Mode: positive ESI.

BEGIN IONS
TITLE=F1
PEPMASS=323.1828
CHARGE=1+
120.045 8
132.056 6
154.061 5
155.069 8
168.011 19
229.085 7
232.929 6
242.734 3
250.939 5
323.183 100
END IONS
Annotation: No confident match or formula. RT = 3.6 min

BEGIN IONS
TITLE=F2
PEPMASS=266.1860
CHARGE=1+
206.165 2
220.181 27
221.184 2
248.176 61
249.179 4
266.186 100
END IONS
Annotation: Ion C14H24N3O2+, likely [M+H]+ of C14H23N3O2; structure open. RT = 3.6 min.
Fragment ions: 220.181: C13H22N3+ loss of CH2O2; 248.176: C14H22N3O+ loss of H2O; 266.186: C14H24N3O2+ precursor

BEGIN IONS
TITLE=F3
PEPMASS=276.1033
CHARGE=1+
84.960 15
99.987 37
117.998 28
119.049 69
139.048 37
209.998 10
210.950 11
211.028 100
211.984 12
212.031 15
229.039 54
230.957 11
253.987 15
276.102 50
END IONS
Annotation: No annotation. RT = 3.7 min

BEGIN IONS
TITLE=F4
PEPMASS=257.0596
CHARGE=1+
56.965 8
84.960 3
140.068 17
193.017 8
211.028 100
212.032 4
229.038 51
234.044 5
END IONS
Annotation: No annotation. RT = 3.7 min

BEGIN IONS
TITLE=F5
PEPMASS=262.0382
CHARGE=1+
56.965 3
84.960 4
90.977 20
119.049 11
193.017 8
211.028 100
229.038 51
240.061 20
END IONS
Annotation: Not annotated. RT = 3.7 min

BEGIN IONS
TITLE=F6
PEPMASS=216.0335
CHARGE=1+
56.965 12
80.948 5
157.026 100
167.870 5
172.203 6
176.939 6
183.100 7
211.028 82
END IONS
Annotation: No confident match or formula. RT = 3.7 min

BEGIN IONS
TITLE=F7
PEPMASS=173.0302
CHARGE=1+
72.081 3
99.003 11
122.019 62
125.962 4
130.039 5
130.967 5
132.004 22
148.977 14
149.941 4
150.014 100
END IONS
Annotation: Unassigned. RT = 3.8 min

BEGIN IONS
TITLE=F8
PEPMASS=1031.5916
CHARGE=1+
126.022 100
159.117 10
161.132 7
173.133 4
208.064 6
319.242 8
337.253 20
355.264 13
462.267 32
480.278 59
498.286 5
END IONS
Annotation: Ion formula C52H91N2O14S2+; adduct and structure open. Likely class: Steroids and steroid derivatives. RT = 3.8 min.
Chance of each structure for C26H45NO7S [2M+H]+: taurohyocholic acid, CC(CCC(=O)NCCS(=O)(=O)O)C1CCC2C3C(O)C(O)C4CC(O)CCC4(C)C3CCC12C, p=30%; not listed, p=70%
Fragment ions: 126.022: C2H8NO3S+; 159.117: C12H15+; 161.132: C12H17+; 173.133: C13H17+; 208.064: C7H14NO4S+; 355.264: C24H35O2+; 462.267: C26H40NO4S+; 480.278: C26H42NO5S+

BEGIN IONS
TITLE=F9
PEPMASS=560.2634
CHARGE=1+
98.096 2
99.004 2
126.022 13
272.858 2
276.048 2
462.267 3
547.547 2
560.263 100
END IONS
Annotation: No confident match or formula. RT = 3.8 min

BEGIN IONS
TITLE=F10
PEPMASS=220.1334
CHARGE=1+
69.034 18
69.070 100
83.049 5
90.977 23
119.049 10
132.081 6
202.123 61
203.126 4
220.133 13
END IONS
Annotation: Ion C13H18NO2+, likely [M+H]+ of C13H17NO2; structure open. RT = 3.8 min.
Fragment ions: 69.034: C4H5O+ loss of C9H13NO; 69.070: C5H9+ loss of C8H9NO2; 83.049: C5H7O+ loss of C8H11NO; 119.049: C8H7O+ loss of C5H11NO; 132.081: C9H10N+ loss of C4H8O2; 202.123: C13H16NO+ loss of H2O; 220.133: C13H18NO2+ precursor

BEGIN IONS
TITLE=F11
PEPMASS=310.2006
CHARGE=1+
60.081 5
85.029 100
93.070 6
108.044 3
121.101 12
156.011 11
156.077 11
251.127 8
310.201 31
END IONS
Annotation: [M+H]+ of CAR 10:3, C17H27NO4 (rule-based lipid annotation). RT = 3.9 min.
Fragment ions: 60.081: C3H10N+; 85.029: C4H5O2+; 93.070: C7H9+; 121.101: C9H13+ loss of C8H15NO4; 251.127: C14H19O4+ loss of C3H9N; 310.201: C17H28NO4+ precursor

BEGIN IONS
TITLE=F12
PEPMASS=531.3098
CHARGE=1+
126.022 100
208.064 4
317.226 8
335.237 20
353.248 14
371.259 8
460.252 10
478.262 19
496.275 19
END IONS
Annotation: Ion C26H47N2O7S+, likely [M+NH4]+ of C26H43NO7S; structure open. Likely class: Steroids and steroid derivatives. RT = 3.9 min.
Chance of each structure for C26H43NO7S [M+NH4]+: CC(CCC(=O)NCCS(=O)(=O)O)C1CCC2C3C(=O)C(O)C4CC(O)CCC4(C)C3CCC12C (in silico), p=14%; 7-oxo-taurodeoxycholate, CC(CCC(=O)NCCS(=O)(=O)O)C1CCC2C3C(=O)CC4CC(O)CCC4(C)C3CC(O)C12C, p=14%; not listed, p=72%
Fragment ions: 126.022: C2H8NO3S+; 371.259: C24H35O3+ loss of C2H12N2O4S; 460.252: C26H38NO4S+ loss of H9NO3; 478.262: C26H40NO5S+ loss of 2 H2O + NH3; 496.275: C26H42NO6S+ loss of H2O + NH3
